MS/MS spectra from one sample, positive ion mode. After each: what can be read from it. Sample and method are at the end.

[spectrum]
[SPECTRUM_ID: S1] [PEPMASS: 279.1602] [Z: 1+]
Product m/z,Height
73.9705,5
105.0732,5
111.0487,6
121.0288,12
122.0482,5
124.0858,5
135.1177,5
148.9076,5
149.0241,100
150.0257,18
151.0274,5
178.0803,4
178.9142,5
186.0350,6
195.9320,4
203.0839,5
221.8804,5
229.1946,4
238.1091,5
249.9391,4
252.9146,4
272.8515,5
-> Likely formula C16H22O4 ([M+H]+, ion C16H23O4+). Class: Benzene and substituted derivatives. tR 433 s.
Peak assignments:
149.0241: C8H5O3+
135.1177: C10H15+
121.0288: C7H5O2+

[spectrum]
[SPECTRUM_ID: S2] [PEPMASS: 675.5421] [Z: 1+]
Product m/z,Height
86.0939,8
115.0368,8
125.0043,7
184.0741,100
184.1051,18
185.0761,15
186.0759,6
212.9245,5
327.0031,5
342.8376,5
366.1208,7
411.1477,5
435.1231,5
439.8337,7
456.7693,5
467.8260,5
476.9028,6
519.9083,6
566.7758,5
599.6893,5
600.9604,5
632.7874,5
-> Fragments are those of a sphingomyelin. Mass fits SM 32:1;O2, C37H75N2O6P, as [M+H]+. Sum composition; the individual chains are not resolved. tR 460 s.
Peak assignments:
184.0741: C5H15NO4P+

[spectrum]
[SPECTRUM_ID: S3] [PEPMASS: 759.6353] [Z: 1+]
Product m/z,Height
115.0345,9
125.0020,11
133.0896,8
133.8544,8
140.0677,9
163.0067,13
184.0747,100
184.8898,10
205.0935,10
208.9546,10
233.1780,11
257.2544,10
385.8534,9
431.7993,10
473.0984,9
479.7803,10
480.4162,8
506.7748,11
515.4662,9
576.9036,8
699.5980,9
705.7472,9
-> sphingomyelin; SM 38:1;O2; C43H87N2O6P; [M+H]+. tR 470 s.
Peak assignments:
480.4162: C26H59NO4P+

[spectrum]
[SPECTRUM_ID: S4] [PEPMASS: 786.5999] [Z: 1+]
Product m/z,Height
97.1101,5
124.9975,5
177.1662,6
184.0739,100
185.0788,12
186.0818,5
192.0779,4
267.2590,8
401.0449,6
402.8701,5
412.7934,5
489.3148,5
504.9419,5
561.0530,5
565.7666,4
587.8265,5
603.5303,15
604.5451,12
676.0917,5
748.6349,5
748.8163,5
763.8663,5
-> Lipid: PC 36:2 (C44H84NO8P, [M+H]+). tR 480 s.
Peak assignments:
192.0779: C7H15NO3P+
184.0739: C5H15NO4P+

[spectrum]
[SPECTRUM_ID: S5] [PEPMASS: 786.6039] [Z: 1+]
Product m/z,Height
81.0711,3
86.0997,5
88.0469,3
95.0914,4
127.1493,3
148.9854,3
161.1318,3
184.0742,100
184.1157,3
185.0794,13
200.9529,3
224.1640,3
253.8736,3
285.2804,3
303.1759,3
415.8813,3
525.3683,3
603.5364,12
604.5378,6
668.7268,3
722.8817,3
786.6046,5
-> PC 36:2, C44H84NO8P, [M+H]+; phosphatidylcholine by its class-specific fragments. tR 498 s.
Peak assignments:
786.6046: C44H85NO8P+ precursor
603.5364: C39H71O4+

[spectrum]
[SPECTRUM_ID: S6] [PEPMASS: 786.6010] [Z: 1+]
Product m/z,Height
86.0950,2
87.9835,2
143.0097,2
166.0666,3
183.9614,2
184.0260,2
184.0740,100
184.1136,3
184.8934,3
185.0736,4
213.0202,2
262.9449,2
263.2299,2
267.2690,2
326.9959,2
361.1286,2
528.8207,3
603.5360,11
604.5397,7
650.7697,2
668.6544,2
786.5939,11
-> Lipid: PC 36:2 (C44H84NO8P, [M+H]+). tR 510 s.
Peak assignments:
786.5939: C44H85NO8P+ precursor
604.5397: C35H75NO4P+
603.5360: C39H71O4+
184.0740: C5H15NO4P+

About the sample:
Mass spectrometer: maXis
Study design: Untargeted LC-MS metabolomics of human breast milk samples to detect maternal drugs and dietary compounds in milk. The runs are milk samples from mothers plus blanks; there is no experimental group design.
Method: RPLC positive mode, maXis impact HD
Run type: blank
Title: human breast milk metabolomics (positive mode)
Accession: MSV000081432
